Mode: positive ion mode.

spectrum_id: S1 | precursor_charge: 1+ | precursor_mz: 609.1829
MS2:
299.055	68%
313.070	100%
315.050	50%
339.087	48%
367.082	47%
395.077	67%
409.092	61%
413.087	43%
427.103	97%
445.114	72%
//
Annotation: Likely formula C28H32O15 ([M+H]+, ion C28H33O15+). Estimated probability 0.98. Elutes at 9.0 min.
Fragment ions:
445.114 C22H21O10+
427.103 C22H19O9+
413.087 C21H17O9+
367.082 C20H15O7+
339.087 C19H15O6+
315.050 C16H11O7+
313.070 C17H13O6+
299.055 C16H11O6+

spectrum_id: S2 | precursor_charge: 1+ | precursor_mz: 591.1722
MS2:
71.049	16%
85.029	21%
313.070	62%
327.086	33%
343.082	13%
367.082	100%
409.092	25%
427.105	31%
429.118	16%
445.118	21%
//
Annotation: Likely formula C28H30O14 ([M+H]+, ion C28H31O14+). Estimated probability 0.82. Elutes at 9.0 min.
Fragment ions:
429.118 C22H21O9+
427.105 C22H19O9+
409.092 C22H17O8+
367.082 C20H15O7+
343.082 C18H15O7+
327.086 C18H15O6+
313.070 C17H13O6+
85.029 C4H5O2+
71.049 C4H7O+

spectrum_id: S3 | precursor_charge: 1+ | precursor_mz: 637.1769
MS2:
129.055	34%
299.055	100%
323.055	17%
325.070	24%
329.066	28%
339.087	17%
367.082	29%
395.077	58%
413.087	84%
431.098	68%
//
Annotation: Likely formula C29H32O16 ([M+H]+, ion C29H33O16+). Estimated probability 0.99. Elutes at 9.0 min.
Fragment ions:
431.098 C21H19O10+
413.087 C21H17O9+
395.077 C21H15O8+
367.082 C20H15O7+
339.087 C19H15O6+
329.066 C17H13O7+
325.070 C18H13O6+
323.055 C18H11O6+
299.055 C16H11O6+
129.055 C6H9O3+

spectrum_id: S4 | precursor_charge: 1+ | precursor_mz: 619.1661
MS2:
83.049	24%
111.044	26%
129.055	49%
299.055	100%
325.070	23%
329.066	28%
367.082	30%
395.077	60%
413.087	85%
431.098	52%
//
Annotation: Likely formula C29H30O15 ([M+H]+, ion C29H31O15+). Class: Flavonoids. Estimated probability 0.96. Elutes at 9.0 min.
Candidates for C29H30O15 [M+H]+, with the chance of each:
CC(=O)OC1C(O)C(C)OC(OC2C(=O)C(O)C(C)OC2c2c(O)cc3oc(-c4ccc(O)c(O)c4)cc(=O)c3c2O)C1O (in silico): 0.12
CC(=O)OC1C(C)OC(OC2C(=O)C(O)C(C)OC2c2c(O)cc3oc(-c4ccc(O)c(O)c4)cc(=O)c3c2O)C(O)C1O (in silico): 0.03
none of these: 0.85
Fragment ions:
431.098 C21H19O10+
413.087 C21H17O9+
395.077 C21H15O8+
367.082 C20H15O7+
329.066 C17H13O7+
325.070 C18H13O6+
299.055 C16H11O6+
129.055 C6H9O3+
111.044 C6H7O2+
83.049 C5H7O+

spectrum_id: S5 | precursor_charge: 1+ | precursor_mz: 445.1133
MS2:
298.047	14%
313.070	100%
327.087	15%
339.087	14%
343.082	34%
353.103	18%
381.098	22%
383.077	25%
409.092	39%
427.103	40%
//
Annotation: Composition C22H21O10+; not identified further. Estimated probability 1.00. May be an in-source fragment of S1. Elutes at 9.0 min.
Fragment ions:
427.103 C22H19O9+ (loss of H2O)
409.092 C22H17O8+ (loss of 2 H2O)
383.077 C20H15O8+ (loss of C2H6O2)
381.098 C21H17O7+ (loss of CH2O2 + H2O)
353.103 C20H17O6+ (loss of C2H4O4)
343.082 C18H15O7+
339.087 C19H15O6+
327.087 C18H15O6+
313.070 C17H13O6+
298.047 C16H10O6+•

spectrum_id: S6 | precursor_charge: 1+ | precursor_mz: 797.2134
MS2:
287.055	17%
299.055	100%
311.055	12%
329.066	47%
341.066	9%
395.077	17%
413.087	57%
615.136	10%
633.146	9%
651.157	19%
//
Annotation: Likely formula C35H40O21 ([M+H]+, ion C35H41O21+). Estimated probability 0.96. Elutes at 8.9 min.
Fragment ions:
651.157 C29H31O17+
633.146 C29H29O16+
615.136 C29H27O15+
413.087 C21H17O9+
395.077 C21H15O8+
341.066 C18H13O7+
329.066 C17H13O7+
311.055 C17H11O6+
299.055 C16H11O6+
287.055 C15H11O6+

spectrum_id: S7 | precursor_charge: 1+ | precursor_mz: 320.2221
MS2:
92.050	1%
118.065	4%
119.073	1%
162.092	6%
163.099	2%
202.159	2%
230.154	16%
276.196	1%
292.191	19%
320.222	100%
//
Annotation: Composition C19H30NO3+; not identified further. Estimated probability 1.00. Elutes at 8.9 min.
Fragment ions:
320.222 precursor
292.191 C17H26NO3+ (loss of C2H4)
276.196 C17H26NO2+ (loss of C2H4O)
230.154 C15H20NO+ (loss of C4H10O2)
202.159 C14H20N+
163.099 C10H13NO+•
162.092 C10H12NO+
118.065 C8H8N+
92.050 C6H6N+

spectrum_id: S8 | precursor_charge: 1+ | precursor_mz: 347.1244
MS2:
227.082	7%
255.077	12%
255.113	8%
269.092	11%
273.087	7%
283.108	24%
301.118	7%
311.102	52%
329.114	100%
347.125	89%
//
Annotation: Likely formula C17H18N2O6 ([M+H]+, ion C17H19N2O6+). Estimated probability 0.88. Elutes at 9.0 min.
Candidates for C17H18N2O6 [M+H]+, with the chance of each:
O=Cc1cc(CCC(=O)O)c(Cc2[nH]c(C=O)cc2CCC(=O)O)[nH]1: 0.20
none of these: 0.80
Fragment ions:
347.125 precursor
329.114 C17H17N2O5+ (loss of H2O)
311.102 C17H15N2O4+ (loss of 2 H2O)
301.118 C16H17N2O4+ (loss of CH2O2)
283.108 C16H15N2O3+ (loss of CH2O2 + H2O)
273.087 C14H13N2O4+ (loss of C3H6O2)
269.092 C15H13N2O3+ (loss of C2H6O3)
255.113 C15H15N2O2+ (loss of C2H4O4)
255.077 C14H11N2O3+ (loss of C3H8O3)
227.082 C13H11N2O2+

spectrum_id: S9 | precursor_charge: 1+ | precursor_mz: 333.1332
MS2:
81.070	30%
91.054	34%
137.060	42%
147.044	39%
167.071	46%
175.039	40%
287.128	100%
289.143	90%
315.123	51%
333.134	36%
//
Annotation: Composition C18H21O6+; not identified further. Estimated probability 1.00. Elutes at 8.9 min.
Fragment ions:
333.134 precursor
315.123 C18H19O5+ (loss of H2O)
289.143 C17H21O4+ (loss of CO2)
287.128 C17H19O4+ (loss of CH2O2)
175.039 C10H7O3+
167.071 C9H11O3+
147.044 C9H7O2+
137.060 C8H9O2+
91.054 C7H7+
81.070 C6H9+

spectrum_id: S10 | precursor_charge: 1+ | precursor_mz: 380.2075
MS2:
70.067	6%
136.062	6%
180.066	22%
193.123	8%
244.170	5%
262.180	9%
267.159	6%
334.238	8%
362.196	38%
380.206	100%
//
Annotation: Composition C20H30NO6+; not identified further. Estimated probability 0.99. Elutes at 8.9 min.
Fragment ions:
380.206 precursor
362.196 C20H28NO5+ (loss of H2O)
267.159 C15H23O4+
262.180 C16H24NO2+
244.170 C16H22NO+
193.123 C12H17O2+
180.066 C9H10NO3+

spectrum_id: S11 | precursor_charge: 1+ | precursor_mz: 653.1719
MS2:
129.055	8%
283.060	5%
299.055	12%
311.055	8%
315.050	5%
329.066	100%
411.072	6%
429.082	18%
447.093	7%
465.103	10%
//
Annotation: Likely formula C29H32O17 ([M+H]+, ion C29H33O17+). Estimated probability 0.99. Elutes at 9.0 min.
Fragment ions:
465.103 C21H21O12+
447.093 C21H19O11+
429.082 C21H17O10+
411.072 C21H15O9+
329.066 C17H13O7+
315.050 C16H11O7+
311.055 C17H11O6+
299.055 C16H11O6+
283.060 C16H11O5+
129.055 C6H9O3+

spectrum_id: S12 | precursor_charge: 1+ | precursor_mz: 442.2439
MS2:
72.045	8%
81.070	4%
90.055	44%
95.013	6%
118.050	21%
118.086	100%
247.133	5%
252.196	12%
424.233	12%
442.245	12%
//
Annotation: Ion formula probably C22H36NO8+. Estimated probability 0.88. Elutes at 9.0 min.
Fragment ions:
442.245 precursor
424.233 C22H34NO7+ (loss of H2O)
252.196 C15H26NO2+
247.133 C15H19O3+
118.086 C5H12NO2+
118.050 C4H8NO3+
95.013 C5H3O2+
90.055 C3H8NO2+
81.070 C6H9+
72.045 C3H6NO+

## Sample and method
Study organism: Solanum lycopersicum
Instrument: Q Exactive
Extract: methanol-water (1:1)
Method: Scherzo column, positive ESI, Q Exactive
Material: soil
Study: Tomato Endophyte Positive Mode
Keywords: Tomato, Endophyte
